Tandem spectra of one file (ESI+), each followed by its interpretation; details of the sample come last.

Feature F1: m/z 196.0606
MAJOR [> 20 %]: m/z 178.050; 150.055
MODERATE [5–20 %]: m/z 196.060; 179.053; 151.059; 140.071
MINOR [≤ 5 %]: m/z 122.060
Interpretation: Ion formula C9H10NO4+; adduct and structure open. RT = 1.4 min.
Annotated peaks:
  196.060: precursor
  178.050: C9H8NO3+ (loss of H2O)
  150.055: C8H8NO2+ (loss of CH2O2)
  140.071: C7H10NO2+ (loss of C2O2)
  122.060: C7H8NO+ (loss of C2H2O3)

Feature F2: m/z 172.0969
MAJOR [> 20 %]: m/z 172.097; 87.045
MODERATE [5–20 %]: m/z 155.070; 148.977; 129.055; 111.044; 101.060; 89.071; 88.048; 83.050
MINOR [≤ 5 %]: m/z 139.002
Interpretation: Ion formula C8H14NO3+; adduct and structure open. RT = 1.4 min.
Annotated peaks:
  172.097: precursor
  155.070: C8H11O3+ (loss of NH3)
  129.055: C6H9O3+ (loss of C2H5N)
  111.044: C6H7O2+ (loss of C2H7NO)
  101.060: C5H9O2+ (loss of C3H5NO)
  87.045: C4H7O2+ (loss of C4H7NO)
  83.050: C5H7O+ (loss of C3H7NO2)

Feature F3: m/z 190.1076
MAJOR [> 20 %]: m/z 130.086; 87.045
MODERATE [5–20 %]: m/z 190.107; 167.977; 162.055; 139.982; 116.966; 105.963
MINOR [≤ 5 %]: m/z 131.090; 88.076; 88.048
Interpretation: Ion formula C8H16NO4+; adduct and structure open. Class: Carboxylic acids and derivatives. RT = 1.4 min.
Annotated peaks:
  190.107: precursor
  130.086: C6H12NO2+ (loss of C2H4O2)
  88.076: C4H10NO+ (loss of C4H6O3)
  87.045: C4H7O2+ (loss of C4H9NO2)

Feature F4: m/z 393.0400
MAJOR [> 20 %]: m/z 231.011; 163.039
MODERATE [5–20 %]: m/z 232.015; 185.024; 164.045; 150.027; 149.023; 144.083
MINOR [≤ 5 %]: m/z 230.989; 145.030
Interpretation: No confident match or formula. RT = 1.4 min

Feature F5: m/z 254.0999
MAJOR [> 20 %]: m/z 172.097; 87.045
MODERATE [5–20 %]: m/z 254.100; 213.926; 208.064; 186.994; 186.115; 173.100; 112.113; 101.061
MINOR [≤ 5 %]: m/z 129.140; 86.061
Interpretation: C10H17NNaO5+; most likely C10H17NO5 as [M+Na]+. No structure assigned. Class: Carboxylic acids and derivatives. This ion alone may not settle the call. RT = 1.4 min.
Annotated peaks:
  254.100: precursor
  172.097: C8H14NO3+ (loss of C2H3NaO2)
  87.045: C4H7O2+ (loss of C6H10NNaO3)

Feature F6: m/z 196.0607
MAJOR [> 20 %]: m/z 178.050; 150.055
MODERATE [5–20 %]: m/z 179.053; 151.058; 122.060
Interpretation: Ion formula C9H10NO4+; adduct and structure open. RT = 1.5 min.
Annotated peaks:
  178.050: C9H8NO3+ (loss of H2O)
  150.055: C8H8NO2+ (loss of CH2O2)
  122.060: C7H8NO+ (loss of C2H2O3)

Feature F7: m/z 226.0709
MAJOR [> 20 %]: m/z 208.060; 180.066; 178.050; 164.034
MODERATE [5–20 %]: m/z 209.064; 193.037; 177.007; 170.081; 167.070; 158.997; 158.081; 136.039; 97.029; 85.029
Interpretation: C10H12NO5+; most likely C10H11NO5 as [M+H]+. No structure assigned. RT = 1.5 min.
Annotated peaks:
  208.060: C10H10NO4+ (loss of H2O)
  193.037: C9H7NO4+•
  180.066: C9H10NO3+ (loss of CH2O2)
  178.050: C9H8NO3+ (loss of CH4O2)
  170.081: C8H12NO3+ (loss of C2O2)
  167.070: C9H11O3+ (loss of CHNO2)
  164.034: C8H6NO3+ (loss of C2H6O2)
  136.039: C7H6NO2+ (loss of C3H6O3)
  97.029: C5H5O2+ (loss of C5H7NO3)
  85.029: C4H5O2+ (loss of C6H7NO3)
Possible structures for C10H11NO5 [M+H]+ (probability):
  HM2BOA, COc1ccc2c(c1OC)OC(O)C(=O)N2, p=25%
  COc1c(CO)ccc2c1OC(O)C(=O)N2, p=5%
  7-amino-3-hydroxy-4,6-dimethoxy-3H-2-benzofuran-1-one, COc1cc(OC)c2c(c1N)C(=O)OC2O, p=3%
  something else, p=67%

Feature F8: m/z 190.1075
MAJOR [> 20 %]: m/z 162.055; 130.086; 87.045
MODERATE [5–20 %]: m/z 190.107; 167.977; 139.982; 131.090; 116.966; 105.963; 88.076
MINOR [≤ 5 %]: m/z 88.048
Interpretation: Ion formula C8H16NO4+; adduct and structure open. Class: Carboxylic acids and derivatives. RT = 1.5 min.
Annotated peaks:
  190.107: precursor
  130.086: C6H12NO2+ (loss of C2H4O2)
  88.076: C4H10NO+ (loss of C4H6O3)
  87.045: C4H7O2+ (loss of C4H9NO2)

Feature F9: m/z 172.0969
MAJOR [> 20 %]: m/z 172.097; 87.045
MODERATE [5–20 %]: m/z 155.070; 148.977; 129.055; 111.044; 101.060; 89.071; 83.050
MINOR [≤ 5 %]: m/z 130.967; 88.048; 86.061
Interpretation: Ion formula C8H14NO3+; adduct and structure open. RT = 1.5 min.
Annotated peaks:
  172.097: precursor
  155.070: C8H11O3+ (loss of NH3)
  129.055: C6H9O3+ (loss of C2H5N)
  111.044: C6H7O2+ (loss of C2H7NO)
  101.060: C5H9O2+ (loss of C3H5NO)
  87.045: C4H7O2+ (loss of C4H7NO)
  86.061: C4H8NO+ (loss of C4H6O2)
  83.050: C5H7O+ (loss of C3H7NO2)

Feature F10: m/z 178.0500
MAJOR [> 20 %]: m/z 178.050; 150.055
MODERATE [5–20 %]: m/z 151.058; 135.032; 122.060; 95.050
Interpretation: Ion formula C9H8NO3+; adduct and structure open. RT = 1.6 min.
Annotated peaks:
  178.050: precursor
  150.055: C8H8NO2+ (loss of CO)
  122.060: C7H8NO+ (loss of C2O2)
  95.050: C6H7O+ (loss of C3HNO2)

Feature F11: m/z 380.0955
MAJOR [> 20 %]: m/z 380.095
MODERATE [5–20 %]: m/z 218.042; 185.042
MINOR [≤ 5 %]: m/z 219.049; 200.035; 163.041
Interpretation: C15H19NNaO9+; most likely C15H19NO9 as [M+Na]+. No structure assigned. RT = 1.6 min.
Annotated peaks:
  380.095: precursor
  218.042: C9H9NNaO4+ (loss of C6H10O5)
  200.035: C11H6NO3+ (loss of C4H13NaO6)
  185.042: C6H10NaO5+ (loss of C9H9NO4)

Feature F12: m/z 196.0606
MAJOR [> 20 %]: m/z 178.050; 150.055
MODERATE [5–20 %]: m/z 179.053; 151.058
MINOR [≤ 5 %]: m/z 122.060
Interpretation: Ion formula C9H10NO4+; adduct and structure open. RT = 1.6 min.
Annotated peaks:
  178.050: C9H8NO3+ (loss of H2O)
  150.055: C8H8NO2+ (loss of CH2O2)
  122.060: C7H8NO+ (loss of C2H2O3)

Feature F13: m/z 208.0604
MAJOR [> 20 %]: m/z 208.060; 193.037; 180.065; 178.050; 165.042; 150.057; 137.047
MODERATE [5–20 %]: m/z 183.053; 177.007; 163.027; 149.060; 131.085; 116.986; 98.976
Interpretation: Ion formula C10H10NO4+; adduct and structure open. RT = 1.6 min.
Annotated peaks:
  208.060: precursor
  193.037: C9H7NO4+•
  183.053: C8H9NO4+•
  180.065: C9H10NO3+ (loss of CO)
  178.050: C9H8NO3+ (loss of CH2O)
  165.042: C8H7NO3+•
  163.027: C8H5NO3+•
  149.060: C9H9O2+ (loss of CHNO2)
  137.047: C7H7NO2+•

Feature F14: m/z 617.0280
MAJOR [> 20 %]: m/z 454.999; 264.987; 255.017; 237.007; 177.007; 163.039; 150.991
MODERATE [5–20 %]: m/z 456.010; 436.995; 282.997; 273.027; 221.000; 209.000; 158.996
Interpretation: Unassigned. RT = 1.7 min

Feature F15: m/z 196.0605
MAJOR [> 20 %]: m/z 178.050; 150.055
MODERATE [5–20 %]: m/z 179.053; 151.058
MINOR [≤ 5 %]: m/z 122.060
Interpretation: Ion formula C9H10NO4+; adduct and structure open. RT = 1.7 min.
Annotated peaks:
  178.050: C9H8NO3+ (loss of H2O)
  150.055: C8H8NO2+ (loss of CH2O2)
  122.060: C7H8NO+ (loss of C2H2O3)

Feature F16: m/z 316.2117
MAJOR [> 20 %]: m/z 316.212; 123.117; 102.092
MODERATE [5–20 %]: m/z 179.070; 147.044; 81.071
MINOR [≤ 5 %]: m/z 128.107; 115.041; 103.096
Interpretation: C16H30NO5+; most likely C16H29NO5 as [M+H]+. No structure assigned. Class: Fatty Acyls. RT = 1.7 min.
Annotated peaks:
  316.212: precursor
  147.044: C9H7O2+ (loss of C7H23NO3)
  128.107: C7H14NO+ (loss of C9H16O4)
  123.117: C9H15+ (loss of C7H15NO5)
  102.092: C5H12NO+
  81.071: C6H9+
Possible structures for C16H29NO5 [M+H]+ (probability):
  COC(=O)CCC(=O)OCCN1C(C)(C)CC(O)CC1(C)C, p=11%
  CC1(C)CC(OC(=O)CCCC(=O)O)CC(C)(C)N1CCO (in silico), p=3%
  COC(=O)CCC(=O)OC1CC(C)(C)N(CCO)C(C)(C)C1 (in silico), p=3%
  something else, p=83%

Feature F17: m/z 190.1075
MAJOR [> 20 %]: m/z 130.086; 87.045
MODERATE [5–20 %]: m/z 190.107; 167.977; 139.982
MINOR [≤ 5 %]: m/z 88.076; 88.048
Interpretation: Ion formula C8H16NO4+; adduct and structure open. Class: Carboxylic acids and derivatives. RT = 1.7 min.
Annotated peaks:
  190.107: precursor
  130.086: C6H12NO2+ (loss of C2H4O2)
  88.076: C4H10NO+ (loss of C4H6O3)
  87.045: C4H7O2+ (loss of C4H9NO2)

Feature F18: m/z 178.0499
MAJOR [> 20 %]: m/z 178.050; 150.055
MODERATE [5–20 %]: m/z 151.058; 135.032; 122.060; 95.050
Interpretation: Ion formula C9H8NO3+; adduct and structure open. RT = 1.8 min.
Annotated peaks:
  178.050: precursor
  150.055: C8H8NO2+ (loss of CO)
  122.060: C7H8NO+ (loss of C2O2)
  95.050: C6H7O+ (loss of C3HNO2)

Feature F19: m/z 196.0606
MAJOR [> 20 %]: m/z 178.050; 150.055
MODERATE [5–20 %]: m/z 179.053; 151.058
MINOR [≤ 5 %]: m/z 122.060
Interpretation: Ion formula C9H10NO4+; adduct and structure open. RT = 1.8 min.
Annotated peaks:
  178.050: C9H8NO3+ (loss of H2O)
  150.055: C8H8NO2+ (loss of CH2O2)
  122.060: C7H8NO+ (loss of C2H2O3)

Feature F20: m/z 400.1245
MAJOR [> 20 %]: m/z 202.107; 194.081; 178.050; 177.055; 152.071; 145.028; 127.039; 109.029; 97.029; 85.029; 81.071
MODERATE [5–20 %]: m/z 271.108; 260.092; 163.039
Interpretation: C17H22NO10+; most likely C17H21NO10 as [M+H]+. No structure assigned. RT = 1.8 min.
Annotated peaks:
  260.092: C14H14NO4+ (loss of C3H8O6)
  202.107: C9H16NO4+ (loss of C8H6O6)
  194.081: C10H12NO3+
  178.050: C9H8NO3+
  177.055: C10H9O3+
  163.039: C9H7O3+
  152.071: C8H10NO2+
  145.028: C9H5O2+
  127.039: C6H7O3+
  109.029: C6H5O2+
  97.029: C5H5O2+
  85.029: C4H5O2+
  81.071: C6H9+
Possible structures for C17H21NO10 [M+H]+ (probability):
  O=C(O)CC(=O)OCC1OC(N2C(=O)C3CC=CCC3C2=O)C(O)C(O)C1O (in silico), p=14%
  something else, p=86%

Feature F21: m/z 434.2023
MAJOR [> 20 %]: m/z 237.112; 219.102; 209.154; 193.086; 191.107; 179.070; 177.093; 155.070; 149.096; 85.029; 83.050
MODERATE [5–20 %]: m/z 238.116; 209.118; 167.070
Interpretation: C19H32NO10+; most likely C19H28O10 as [M+NH4]+. No structure assigned. RT = 1.8 min.
Annotated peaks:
  237.112: C13H17O4+ (loss of C6H15NO6)
  219.102: C13H15O3+
  209.154: C13H21O2+
  209.118: C12H17O3+
  193.086: C11H13O3+
  191.107: C12H15O2+
  179.070: C10H11O3+
  167.070: C9H11O3+
  155.070: C8H11O3+
  149.096: C10H13O+
  85.029: C4H5O2+
  83.050: C5H7O+

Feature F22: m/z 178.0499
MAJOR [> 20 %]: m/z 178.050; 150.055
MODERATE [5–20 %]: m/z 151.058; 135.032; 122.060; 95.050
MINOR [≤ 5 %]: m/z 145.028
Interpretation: Ion formula C9H8NO3+; adduct and structure open. RT = 1.9 min.
Annotated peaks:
  178.050: precursor
  150.055: C8H8NO2+ (loss of CO)
  122.060: C7H8NO+ (loss of C2O2)
  95.050: C6H7O+ (loss of C3HNO2)

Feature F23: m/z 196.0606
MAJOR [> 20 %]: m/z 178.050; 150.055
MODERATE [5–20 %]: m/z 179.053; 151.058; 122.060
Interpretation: Ion formula C9H10NO4+; adduct and structure open. RT = 1.9 min.
Annotated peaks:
  178.050: C9H8NO3+ (loss of H2O)
  150.055: C8H8NO2+ (loss of CH2O2)
  122.060: C7H8NO+ (loss of C2H2O3)

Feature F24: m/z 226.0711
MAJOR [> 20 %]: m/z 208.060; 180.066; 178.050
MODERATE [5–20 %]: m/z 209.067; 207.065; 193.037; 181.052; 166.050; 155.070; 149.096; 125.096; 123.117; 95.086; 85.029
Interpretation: C10H12NO5+; most likely C10H11NO5 as [M+H]+. No structure assigned. RT = 1.9 min.
Annotated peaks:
  208.060: C10H10NO4+ (loss of H2O)
  193.037: C9H7NO4+•
  180.066: C9H10NO3+ (loss of CH2O2)
  178.050: C9H8NO3+ (loss of CH4O2)
  166.050: C8H8NO3+ (loss of C2H4O2)
  155.070: C8H11O3+ (loss of C2HNO2)
  95.086: C7H11+ (loss of C3HNO5)
  85.029: C4H5O2+ (loss of C6H7NO3)
Possible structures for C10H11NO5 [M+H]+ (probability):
  HM2BOA, COc1ccc2c(c1OC)OC(O)C(=O)N2, p=35%
  COc1c(CO)ccc2c1OC(O)C(=O)N2, p=6%
  7-amino-3-hydroxy-4,6-dimethoxy-3H-2-benzofuran-1-one, COc1cc(OC)c2c(c1N)C(=O)OC2O, p=5%
  something else, p=54%

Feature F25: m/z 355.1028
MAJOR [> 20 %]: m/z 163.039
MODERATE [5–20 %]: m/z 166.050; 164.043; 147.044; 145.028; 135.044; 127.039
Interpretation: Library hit: Chlorogenic Acid; C16H18O9; [M+H]+; O=C(C=Cc1ccc(O)c(O)c1)OC1CC(O)(C(=O)O)CC(O)C1O. The spectrum does not separate it from Cryptochlorogenic acid (O=C(C=Cc1ccc(O)c(O)c1)OC1C(O)CC(O)(C(=O)O)CC1O). Belongs to Organic oxygen compounds > Organooxygen compounds. RT = 1.9 min.
Annotated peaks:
  163.039: C9H7O3+ (loss of C7H12O6)
  145.028: C9H5O2+
  135.044: C8H7O2+

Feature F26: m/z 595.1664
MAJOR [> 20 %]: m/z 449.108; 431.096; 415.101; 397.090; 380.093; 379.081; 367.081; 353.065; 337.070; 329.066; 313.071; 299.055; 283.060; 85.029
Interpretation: Level 3: related to the [M+H]+ ion of isovitexin 2''-O-rhamnoside, CC1OC(OC2C(c3c(O)cc4oc(-c5ccc(O)cc5)cc(=O)c4c3O)OC(CO)C(O)C2O)C(O)C(O)C1O, with +O (+15.9949 Da). Likely C27H30O15, observed as [M+H]+. Treat the relationship as a lead only. RT = 1.9 min.
Annotated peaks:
  449.108: C21H21O11+ (loss of C6H10O4)
  431.096: C21H19O10+ (loss of C6H12O5)
  397.090: C21H17O8+ (loss of C6H14O7)
  367.081: C20H15O7+
  353.065: C19H13O7+
  337.070: C19H13O6+
  329.066: C17H13O7+
  313.071: C17H13O6+
  299.055: C16H11O6+
  283.060: C16H11O5+
  85.029: C4H5O2+

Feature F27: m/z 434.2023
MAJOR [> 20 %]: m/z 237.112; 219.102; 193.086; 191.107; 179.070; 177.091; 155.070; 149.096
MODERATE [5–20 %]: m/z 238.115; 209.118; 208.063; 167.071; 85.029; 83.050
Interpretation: C19H32NO10+; most likely C19H28O10 as [M+NH4]+. No structure assigned. RT = 1.9 min.
Annotated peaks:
  237.112: C13H17O4+ (loss of C6H15NO6)
  219.102: C13H15O3+
  209.118: C12H17O3+
  193.086: C11H13O3+
  191.107: C12H15O2+
  179.070: C10H11O3+
  177.091: C11H13O2+
  167.071: C9H11O3+
  155.070: C8H11O3+
  149.096: C10H13O+
  85.029: C4H5O2+
  83.050: C5H7O+

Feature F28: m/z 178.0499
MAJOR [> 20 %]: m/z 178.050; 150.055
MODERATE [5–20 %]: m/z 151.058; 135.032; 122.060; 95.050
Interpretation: Ion formula C9H8NO3+; adduct and structure open. RT = 2.0 min.
Annotated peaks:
  178.050: precursor
  150.055: C8H8NO2+ (loss of CO)
  122.060: C7H8NO+ (loss of C2O2)
  95.050: C6H7O+ (loss of C3HNO2)

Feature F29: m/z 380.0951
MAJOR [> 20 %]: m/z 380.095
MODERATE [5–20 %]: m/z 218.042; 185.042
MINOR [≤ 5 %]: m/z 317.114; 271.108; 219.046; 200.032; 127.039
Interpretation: Ion formula C15H19NNaO9+; adduct and structure open. RT = 2.0 min.
Annotated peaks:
  380.095: precursor
  218.042: C9H9NNaO4+ (loss of C6H10O5)
  200.032: C9H7NNaO3+ (loss of C6H12O6)
  185.042: C6H10NaO5+ (loss of C9H9NO4)
  127.039: C6H7O3+

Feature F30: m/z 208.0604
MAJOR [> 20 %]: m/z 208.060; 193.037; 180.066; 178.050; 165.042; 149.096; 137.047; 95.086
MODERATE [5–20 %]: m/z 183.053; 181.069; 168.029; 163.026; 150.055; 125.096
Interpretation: Tentative composition C10H10NO4+. RT = 2.0 min.
Annotated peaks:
  208.060: precursor
  193.037: C9H7NO4+•
  183.053: C8H9NO4+•
  180.066: C9H10NO3+ (loss of CO)
  178.050: C9H8NO3+ (loss of CH2O)
  168.029: C7H6NO4+ (loss of C3H4)
  165.042: C8H7NO3+•
  163.026: C8H5NO3+•
  150.055: C8H8NO2+ (loss of C2H2O2)
  137.047: C7H7NO2+•

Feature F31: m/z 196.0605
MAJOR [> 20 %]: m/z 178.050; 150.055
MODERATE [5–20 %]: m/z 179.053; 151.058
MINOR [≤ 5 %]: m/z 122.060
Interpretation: Ion formula C9H10NO4+; adduct and structure open. RT = 2.0 min.
Annotated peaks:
  178.050: C9H8NO3+ (loss of H2O)
  150.055: C8H8NO2+ (loss of CH2O2)
  122.060: C7H8NO+ (loss of C2H2O3)

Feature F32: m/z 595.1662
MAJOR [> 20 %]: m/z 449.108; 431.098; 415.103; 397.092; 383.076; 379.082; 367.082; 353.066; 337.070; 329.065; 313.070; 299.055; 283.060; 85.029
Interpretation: Ion formula C27H31O15+; adduct and structure open. Class: Flavonoids. RT = 2.0 min.
Annotated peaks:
  449.108: C21H21O11+ (loss of C6H10O4)
  431.098: C21H19O10+ (loss of C6H12O5)
  415.103: C21H19O9+ (loss of C6H12O6)
  397.092: C21H17O8+ (loss of C6H14O7)
  383.076: C20H15O8+
  367.082: C20H15O7+
  353.066: C19H13O7+
  337.070: C19H13O6+
  329.065: C17H13O7+
  313.070: C17H13O6+
  299.055: C16H11O6+
  283.060: C16H11O5+
  85.029: C4H5O2+

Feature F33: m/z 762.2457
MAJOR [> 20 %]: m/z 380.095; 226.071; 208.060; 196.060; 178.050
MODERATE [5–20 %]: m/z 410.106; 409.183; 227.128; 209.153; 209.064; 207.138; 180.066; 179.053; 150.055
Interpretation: Not annotated. RT = 2.0 min

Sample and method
Species: Zea mays
Instrument: Q-Exactive
Health: infected
Method: Q-Exactive LC-MS/MS
Project: 3D-Maize I
Keywords: Maize, Metabolomics, LC-MS/MS
MassIVE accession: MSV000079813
